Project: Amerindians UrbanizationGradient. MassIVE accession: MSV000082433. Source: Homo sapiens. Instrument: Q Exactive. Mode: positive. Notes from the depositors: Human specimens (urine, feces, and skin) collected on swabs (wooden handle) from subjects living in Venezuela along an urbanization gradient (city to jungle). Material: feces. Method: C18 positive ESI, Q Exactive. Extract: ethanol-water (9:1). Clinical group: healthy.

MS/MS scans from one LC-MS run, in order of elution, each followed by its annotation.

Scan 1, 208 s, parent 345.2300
[71.0495,21] <C4H7O+>, [71.0859,23] <C5H11+>, [81.0701,32] <C6H9+>, [85.0285,27] <C4H5O2+>, [93.0700,39] <C7H9+>, [95.0856,45] <C7H11+>, [97.0649,23] <C6H9O+>, [99.0805,37] <C6H11O+>, [107.0856,33] <C8H11+>, [109.1013,26] <C8H13+>, [111.0805,28] <C7H11O+>, [119.0856,22] <C9H11+>, [121.1013,29], [123.0804,34], [125.0962,37], [127.1118,29] <C8H15O+>, [133.1012,23], [135.0805,21] <C9H11O+>, [137.0961,24] <C9H13O+>, [139.0755,24] <C8H11O2+>, [139.1117,17] <C9H15O+>, [141.0909,18] <C8H13O2+>, [145.1013,22] <C11H13+>, [149.0963,18] <C10H13O+>, [151.1119,29] <C10H15O+>, [153.0911,29] <C9H13O2+>, [155.1068,48] <C9H15O2+>, [163.1119,98] <C11H15O+>, [165.1275,19] <C11H17O+>, [183.1017,61] <C10H15O3+>, [193.1227,18], [209.1169,17], [249.1849,100] <C16H25O2+>, [291.1952,42] <C18H27O3+>, [309.2056,21] <C18H29O4+>, [327.1803,38]
Annotation: Ion formula C18H33O6+; adduct and structure open.

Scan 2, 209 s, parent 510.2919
[55.0548,8] <C4H7+>, [67.0546,10] <C5H7+>, [79.0547,6] <C6H7+>, [81.0701,9] <C6H9+>, [83.0857,15] <C6H11+>, [93.0701,12] <C7H9+>, [95.0854,7] <C7H11+>, [97.1013,37] <C7H13+>, [107.0856,21] <C8H11+>, [109.1013,10] <C8H13+>, [111.0806,8] <C7H11O+>, [121.1013,37], [123.0806,6], [125.0962,72], [131.0855,10] <C10H11+>, [135.0806,11] <C9H11O+>, [139.1118,14] <C9H15O+>, [143.1067,7] <C8H15O2+>, [149.0963,24] <C10H13O+>, [153.0912,10] <C9H13O2+>, [167.1068,29] <C10H15O2+>, [171.1018,16] <C9H15O3+>, [175.0972,7] <C8H15O4+>, [177.0912,7] <C11H13O2+>, [180.1021,6] <C10H14NO2+>, [185.1175,28] <C10H17O3+>, [189.1122,75] <C9H17O4+>, [195.1018,11] <C11H15O3+>, [213.1120,17] <C11H17O4+>, [227.1281,74] <C12H19O4+>, [231.1225,11] <C11H19O5+>, [245.1384,100] <C12H21O5+>, [305.1589,48] <C14H25O7+>, [447.3479,6], [457.2423,19] <C23H37O9+>, [475.2541,55] <C23H39O10+>
Annotation: Ion C23H44NO11+, likely [M+NH4]+ of C23H40O11; structure open.

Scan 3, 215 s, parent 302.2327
[71.0495,21] <C4H7O+>, [81.0701,7] <C6H9+>, [85.0650,8] <C5H9O+>, [93.0699,8] <C7H9+>, [95.0492,8] <C6H7O+>, [95.0856,22] <C7H11+>, [97.0650,7] <C6H9O+>, [99.0441,53] <C5H7O2+>, [107.0856,6] <C8H11+>, [109.1012,10] <C8H13+>, [111.0804,5] <C7H11O+>, [121.1012,17], [123.0804,8], [125.0963,7], [127.1118,68] <C8H15O+>, [133.1012,7], [135.1168,5], [137.0598,5] <C8H9O2+>, [139.1118,45] <C9H15O+>, [145.1012,6] <C11H13+>, [151.1118,7] <C10H15O+>, [155.1068,100] <C9H15O2+>, [163.1118,18] <C11H15O+>, [180.1017,5], [181.1224,37], [189.1640,7] <C14H21+>, [191.1430,11] <C13H19O+>, [207.1747,5] <C14H23O+>, [209.1538,12] <C13H21O2+>, [225.1850,9] <C14H25O2+>, [231.1745,10] <C16H23O+>, [249.1849,25] <C16H25O2+>, [267.1609,7], [267.1953,79] <C16H27O3+>, [284.1644,8], [285.1698,6]
Annotation: Ion C16H32NO4+, likely [M+NH4]+ of C16H28O4; structure open.

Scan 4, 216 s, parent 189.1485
[55.0548,32] <C4H7+>, [67.0546,8] <C5H7+>, [69.0339,7] <C4H5O+>, [69.0702,7] <C5H9+>, [79.0545,12] <C6H7+>, [81.0701,10] <C6H9+>, [83.0857,36] <C6H11+>, [97.1012,100] <C7H13+>, [107.0856,23] <C8H11+>, [125.0962,67], [143.1067,8] <C8H15O2+>
Annotation: Ion C10H21O3+, likely [M+H]+ of C10H20O3; structure open. Class: Fatty Acyls.

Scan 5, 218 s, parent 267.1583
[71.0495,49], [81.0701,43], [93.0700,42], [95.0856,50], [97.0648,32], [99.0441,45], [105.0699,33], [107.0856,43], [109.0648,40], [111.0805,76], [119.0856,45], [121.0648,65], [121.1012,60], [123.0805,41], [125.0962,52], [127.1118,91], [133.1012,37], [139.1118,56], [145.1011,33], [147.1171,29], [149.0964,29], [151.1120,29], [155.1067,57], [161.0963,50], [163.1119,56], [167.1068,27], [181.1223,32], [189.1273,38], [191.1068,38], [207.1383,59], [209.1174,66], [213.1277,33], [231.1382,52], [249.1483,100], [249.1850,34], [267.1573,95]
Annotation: No annotation.

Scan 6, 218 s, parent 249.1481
[71.0495,18] <C4H7O+>, [81.0701,16] <C6H9+>, [93.0700,23] <C7H9+>, [95.0492,11] <C6H7O+>, [95.0857,12] <C7H11+>, [105.0700,12] <C8H9+>, [107.0856,20] <C8H11+>, [109.0649,18] <C7H9O+>, [111.0806,19] <C7H11O+>, [119.0856,21] <C9H11+>, [121.0649,100] <C8H9O+>, [121.1012,15], [123.0441,21] <C7H7O2+>, [125.0962,38], [131.0854,12] <C10H11+>, [133.1011,13], [134.0963,12], [135.0804,16] <C9H11O+>, [137.0598,18] <C8H9O2+>, [143.0855,10] <C11H11+>, [145.0648,30] <C10H9O+>, [145.1014,11] <C11H13+>, [149.0961,14] <C10H13O+>, [151.0756,15] <C9H11O2+>, [154.1227,19], [159.0805,14] <C11H11O+>, [161.0963,50] <C11H13O+>, [163.0754,29] <C10H11O2+>, [163.1120,15] <C11H15O+>, [171.1171,14] <C13H15+>, [179.1068,14] <C11H15O2+>, [189.1274,24] <C13H17O+>, [207.1382,42] <C13H19O2+>, [213.1276,21] <C15H17O+>, [231.1380,28] <C15H19O2+>, [249.1477,68] <precursor>
Annotation: Ion formula C15H21O3+; adduct and structure open.

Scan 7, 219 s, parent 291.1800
[55.0547,13] <C4H7+>, [57.0340,5] <C3H5O+>, [67.0546,12] <C5H7+>, [69.0338,6] <C4H5O+>, [79.0544,8] <C6H7+>, [81.0701,9] <C6H9+>, [83.0857,18] <C6H11+>, [93.0700,12] <C7H9+>, [97.1013,70] <C7H13+>, [107.0856,35] <C8H11+>, [109.1013,7] <C8H13+>, [111.0804,4] <C7H11O+>, [125.0961,100], [135.0804,27] <C9H11O+>, [143.1067,7] <C8H15O2+>, [153.0911,26] <C9H13O2+>, [171.1018,13] <C9H15O3+>, [171.1380,10] <C10H19O2+>, [189.1122,42] <C9H17O4+>, [217.1436,52] <C11H21O4+>, [227.1278,23] <C12H19O4+>, [245.1378,7] <C12H21O5+>, [273.1685,43] <C14H25O5+>
Annotation: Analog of MG 9:1;O2; mass difference +28.0313, +C2H4. Likely C14H26O6, observed as [M+H]+. Treat the relationship as a lead only.

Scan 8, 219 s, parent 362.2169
[69.0702,6] <C5H9+>, [81.0701,11] <C6H9+>, [83.0857,8] <C6H11+>, [85.0286,10] <C4H5O2+>, [85.0650,6] <C5H9O+>, [93.0700,11] <C7H9+>, [95.0856,12] <C7H11+>, [97.0649,35] <C6H9O+>, [97.1012,6] <C7H13+>, [99.0804,6] <C6H11O+>, [107.0857,11] <C8H11+>, [109.1013,9] <C8H13+>, [111.0805,18] <C7H11O+>, [119.0855,6] <C9H11+>, [121.0651,6] <C8H9O+>, [121.1013,11], [123.0805,6], [125.0598,8] <C7H9O2+>, [125.0962,16], [133.1013,7], [135.0804,5] <C9H11O+>, [137.0962,7] <C9H13O+>, [139.0755,31] <C8H11O2+>, [139.1118,8] <C9H15O+>, [149.0963,7] <C10H13O+>, [157.0862,100] <C8H13O3+>, [163.1116,5] <C11H15O+>, [165.0912,6] <C10H13O2+>, [167.0704,30] <C9H11O3+>, [167.1069,5] <C10H15O2+>, [185.1174,5] <C10H17O3+>, [209.1171,8], [291.1949,15], [309.1696,7] <C17H25O5+>, [309.2057,6], [327.1805,8] <C17H27O6+>
Annotation: Ion C17H32NO7+, likely [M+NH4]+ of C17H28O7; structure open.
Candidates for C17H28O7 [M+NH4]+, with the chance of each: Monic acid A, CC(=CC(=O)O)CC1OCC(CC2OC2C(C)C(C)O)C(O)C1O: 0.28 | not listed: 0.72

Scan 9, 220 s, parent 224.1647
[71.0495,8] <C4H7O+>, [85.0650,5] <C5H9O+>, [97.1013,10] <C7H13+>, [107.0856,20] <C8H11+>, [108.0809,5] <C7H10N+>, [125.0962,46], [134.0965,100] <C9H12N+>, [143.1068,77] <C8H15O2+>, [146.0965,10] <C10H12N+>, [188.1435,17] <C13H18N+>, [206.1542,31] <C13H20NO+>, [224.1646,6] <precursor>
Annotation: Ion formula C13H22NO2+; adduct and structure open.

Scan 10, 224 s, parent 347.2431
[55.0548,19] <C4H7+>, [67.0546,60] <C5H7+>, [69.0703,23] <C5H9+>, [71.0859,22] <C5H11+>, [79.0545,26] <C6H7+>, [81.0701,66] <C6H9+>, [83.0857,33] <C6H11+>, [93.0700,43] <C7H9+>, [95.0856,59] <C7H11+>, [97.1013,37] <C7H13+>, [99.0805,32] <C6H11O+>, [107.0856,42] <C8H11+>, [109.1013,70] <C8H13+>, [111.0805,22] <C7H11O+>, [113.0961,28] <C7H13O+>, [119.0856,28] <C9H11+>, [121.1013,45], [125.0962,44], [133.1013,38], [135.1169,33], [139.1118,39] <C9H15O+>, [147.1168,23] <C11H15+>, [149.0962,23] <C10H13O+>, [149.1327,35] <C11H17+>, [151.1119,32] <C10H15O+>, [155.1068,43] <C9H15O2+>, [159.1170,23] <C12H15+>, [163.1119,20] <C11H15O+>, [173.1175,100] <C9H17O3+>, [177.1275,20] <C12H17O+>, [189.1122,29] <C9H17O4+>, [195.1380,56], [213.1485,23] <C12H21O3+>, [275.2002,33] <C18H27O2+>, [277.2159,41], [293.2107,91] <C18H29O3+>
Annotation: Ion C18H35O6+, likely [M+H]+ of C18H34O6; structure open.

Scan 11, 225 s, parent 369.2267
[55.0548,23] <C4H7+>, [67.0546,26] <C5H7+>, [69.0702,12] <C5H9+>, [79.0545,17] <C6H7+>, [81.0701,28] <C6H9+>, [83.0857,22] <C6H11+>, [93.0700,19] <C7H9+>, [95.0856,18] <C7H11+>, [97.1012,58] <C7H13+>, [99.0805,10] <C6H11O+>, [101.0598,17] <C5H9O2+>, [105.0700,9] <C8H9+>, [107.0856,32] <C8H11+>, [109.1012,17] <C8H13+>, [111.0805,13] <C7H11O+>, [119.0855,11] <C9H11+>, [121.1012,17], [123.0804,11], [125.0961,84], [127.0755,9] <C7H11O2+>, [133.1012,11], [135.0804,12] <C9H11O+>, [135.1166,10], [143.1067,11] <C8H15O2+>, [147.1168,11] <C11H15+>, [151.1120,9] <C10H15O+>, [153.0911,29] <C9H13O2+>, [163.1119,9] <C11H15O+>, [165.1274,11] <C11H17O+>, [171.1016,15] <C9H15O3+>, [189.1122,66] <C9H17O4+>, [209.1172,18] <C12H17O3+>, [227.1277,8] <C12H19O4+>, [277.2161,27] <C18H29O2+>, [322.2011,11], [369.2276,100] <precursor>
Annotation: Ion formula probably C20H33O6+.

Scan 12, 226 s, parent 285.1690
[55.0548,7] <C4H7+>, [57.0340,11] <C3H5O+>, [67.0546,10] <C5H7+>, [79.0545,9] <C6H7+>, [81.0337,78] <C5H5O+>, [81.0701,20] <C6H9+>, [83.0493,9] <C5H7O+>, [83.0857,44] <C6H11+>, [85.0286,18] <C4H5O2+>, [91.0543,13] <C7H7+>, [93.0700,13] <C7H9+>, [95.0492,37] <C6H7O+>, [95.0856,11] <C7H11+>, [97.1013,8] <C7H13+>, [105.0700,14] <C8H9+>, [107.0856,15] <C8H11+>, [109.1013,7] <C8H13+>, [111.0805,22] <C7H11O+>, [119.0856,20] <C9H11+>, [121.1013,14], [125.0962,13], [129.0699,9] <C10H9+>, [131.0857,12] <C10H11+>, [133.1013,12], [143.1067,8] <C8H15O2+>, [147.1169,29] <C11H15+>, [149.0961,10] <C10H13O+>, [156.0114,7], [157.1013,23] <C12H13+>, [165.1277,9] <C11H17O+>, [175.1120,29] <C12H15O+>, [193.1225,100] <C12H17O2+>, [211.1330,43] <C12H19O3+>, [249.1488,7] <C15H21O3+>, [267.1591,24] <C15H23O4+>, [285.1691,45] <precursor>
Annotation: Ion formula C15H25O5+; adduct and structure open.

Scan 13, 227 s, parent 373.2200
[55.0548,36] <C4H7+>, [57.0340,7] <C3H5O+>, [67.0546,15] <C5H7+>, [69.0703,19] <C5H9+>, [79.0545,11] <C6H7+>, [81.0701,20] <C6H9+>, [83.0492,7] <C5H7O+>, [83.0857,100] <C6H11+>, [93.0700,17] <C7H9+>, [95.0856,16] <C7H11+>, [97.1013,52] <C7H13+>, [99.0441,6] <C5H7O2+>, [107.0856,24] <C8H11+>, [109.0650,7] <C7H9O+>, [109.1013,11] <C8H13+>, [111.0805,56] <C7H11O+>, [121.1013,10], [123.0807,7], [125.0962,74], [129.0911,31] <C7H13O2+>, [133.1012,8], [135.0805,8] <C9H11O+>, [139.0754,20] <C8H11O2+>, [143.1067,11] <C8H15O2+>, [149.0962,8] <C10H13O+>, [153.0910,12] <C9H13O2+>, [157.0863,26] <C8H13O3+>, [167.1069,8] <C10H15O2+>, [171.1018,12] <C9H15O3+>, [175.0967,86] <C8H15O4+>, [189.1122,56] <C9H17O4+>, [251.1635,6] <C15H23O3+>, [319.1901,6] <C19H27O4+>, [355.2114,8] <C19H31O6+>, [355.2623,9], [373.2213,19] <precursor>
Annotation: Ion formula probably C19H33O7+.

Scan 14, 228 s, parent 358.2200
[55.0548,33] <C4H7+>, [67.0547,34] <C5H7+>, [69.0703,21] <C5H9+>, [79.0545,24] <C6H7+>, [81.0701,43] <C6H9+>, [83.0857,46] <C6H11+>, [93.0700,35] <C7H9+>, [95.0856,91] <C7H11+>, [97.1013,67] <C7H13+>, [99.0442,28] <C5H7O2+>, [99.0805,26] <C6H11O+>, [107.0856,52] <C8H11+>, [109.0649,24] <C7H9O+>, [109.1012,38] <C8H13+>, [111.0805,26] <C7H11O+>, [119.0857,20] <C9H11+>, [121.1012,26], [123.0805,27], [125.0962,100], [128.1071,64], [133.1012,23], [135.0804,24] <C9H11O+>, [141.0911,26] <C8H13O2+>, [149.0963,21] <C10H13O+>, [151.1117,22] <C10H15O+>, [153.0912,97] <C9H13O2+>, [170.1176,40] <C9H16NO2+>, [183.1380,31] <C11H19O2+>, [188.1283,73] <C9H18NO3+>, [189.1121,39] <C9H17O4+>, [294.2063,55] <C17H28NO3+>, [305.1742,26] <C18H25O4+>, [322.2022,49] <C18H28NO4+>, [323.1851,25] <C18H27O5+>, [323.2218,24], [340.2131,70] <C18H30NO5+>
Annotation: Ion formula C18H32NO6+; adduct and structure open.

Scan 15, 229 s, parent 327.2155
[59.0497,32], [67.0546,32] <C5H7+>, [69.0703,30] <C5H9+>, [71.0859,65] <C5H11+>, [79.0545,29] <C6H7+>, [81.0701,48] <C6H9+>, [83.0494,100] <C5H7O+>, [83.0858,32] <C6H11+>, [85.0286,27], [93.0700,60] <C7H9+>, [95.0856,75] <C7H11+>, [97.0649,28] <C6H9O+>, [99.0442,33] <C5H7O2+>, [99.0806,73] <C6H11O+>, [107.0857,62] <C8H11+>, [109.0649,25], [109.1013,31] <C8H13+>, [111.0805,30], [119.0857,26] <C9H11+>, [121.1014,41], [123.0805,34], [125.0962,57], [133.1012,29], [135.0805,34], [137.0963,26] <C9H13O+>, [139.1118,36], [149.0963,37], [151.1119,57] <C10H15O+>, [153.0912,51] <C9H13O2+>, [155.1067,31] <C9H15O2+>, [157.1225,36], [167.1069,31] <C10H15O2+>, [175.1119,29] <C12H15O+>, [193.1225,30] <C12H17O2+>, [273.1851,37], [291.1945,75]
Annotation: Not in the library, but it fragments like FA 18:3;O offset by +31.9898 = +O2. That gives C18H30O5 ([M+H]+). Treat the relationship as a lead only.

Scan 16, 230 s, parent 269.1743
[55.0548,15] <C4H7+>, [57.0340,22], [67.0546,68] <C5H7+>, [69.0703,31] <C5H9+>, [71.0496,14], [79.0545,28] <C6H7+>, [81.0701,100] <C6H9+>, [83.0857,29] <C6H11+>, [85.0650,18], [91.0543,18] <C7H7+>, [93.0700,81] <C7H9+>, [95.0856,43] <C7H11+>, [97.0649,26] <C6H9O+>, [99.0806,22], [105.0701,14] <C8H9+>, [107.0856,48] <C8H11+>, [109.1013,20] <C8H13+>, [111.0805,21] <C7H11O+>, [117.0699,14] <C9H9+>, [119.0856,13] <C9H11+>, [121.1012,40], [123.0806,18], [123.1168,18] <C9H15+>, [125.0962,21], [127.1118,13], [131.0856,19] <C10H11+>, [133.1013,26], [135.1169,26], [149.1326,71] <C11H17+>, [159.1170,49] <C12H15+>, [177.1275,25] <C12H17O+>, [183.1017,25], [195.1379,14] <C12H19O2+>, [233.1540,19] <C15H21O2+>, [251.1644,13] <C15H23O3+>, [269.1745,64] <precursor>
Annotation: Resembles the [M+H-H2O]+ spectrum of FA 18:2;O3 (m/z 311.2217); the precursor differs by -C3H6. Ion formula C15H25O4+. The link is tentative.

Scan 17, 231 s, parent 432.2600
[55.0547,13] <C4H7+>, [67.0546,11] <C5H7+>, [79.0544,11] <C6H7+>, [81.0701,78] <C6H9+>, [83.0857,13] <C6H11+>, [93.0699,14] <C7H9+>, [95.0856,21] <C7H11+>, [97.1013,27] <C7H13+>, [99.0441,22] <C5H7O2+>, [101.0598,22] <C5H9O2+>, [107.0855,21] <C8H11+>, [109.1013,26] <C8H13+>, [111.0805,10] <C7H11O+>, [119.0855,15] <C9H11+>, [121.1011,15], [123.0805,29], [125.0961,45], [129.0547,14] <C6H9O3+>, [133.1014,12], [135.0804,12] <C9H11O+>, [137.0961,11] <C9H13O+>, [149.0962,25] <C10H13O+>, [151.0757,13] <C9H11O2+>, [153.0911,14] <C9H13O2+>, [163.1119,19] <C11H15O+>, [167.1068,34] <C10H15O2+>, [171.1017,12] <C9H15O3+>, [181.1222,10] <C11H17O2+>, [189.1122,41] <C9H17O4+>, [191.1068,39] <C12H15O2+>, [209.1174,100] <C12H17O3+>, [227.1279,50] <C12H19O4+>, [243.1223,10] <C12H19O5+>, [255.1586,11] <C14H23O4+>, [379.2090,14], [397.2221,74] <C21H33O7+>
Annotation: Ion C21H38NO8+, likely [M+NH4]+ of C21H34O8; structure open.

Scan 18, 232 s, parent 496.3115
[55.0548,10] <C4H7+>, [67.0546,9] <C5H7+>, [79.0544,7] <C6H7+>, [81.0701,8] <C6H9+>, [83.0857,12] <C6H11+>, [85.0649,4] <C5H9O+>, [93.0699,7] <C7H9+>, [95.0856,5] <C7H11+>, [97.1013,42] <C7H13+>, [99.0441,4] <C5H7O2+>, [107.0856,19] <C8H11+>, [109.1012,8] <C8H13+>, [121.1013,4], [123.0807,4], [125.0962,85], [126.0997,4], [133.1011,7], [135.0805,9] <C9H11O+>, [143.1068,15] <C8H15O2+>, [149.0962,4] <C10H13O+>, [151.1118,5] <C10H15O+>, [153.0911,16] <C9H13O2+>, [171.1018,18] <C9H15O3+>, [189.1122,100] <C9H17O4+>, [190.1154,5], [217.1434,9] <C11H21O4+>, [227.1280,33] <C12H19O4+>, [228.1312,4], [245.1380,13] <C12H21O5+>, [301.1632,4], [369.2275,45] <C20H33O6+>, [387.2379,22] <C20H35O7+>, [443.2637,8] <C23H39O8+>, [447.3478,4], [461.2746,35] <C23H41O9+>
Annotation: Ion C23H46NO10+, likely [M+NH4]+ of C23H42O10; structure open.
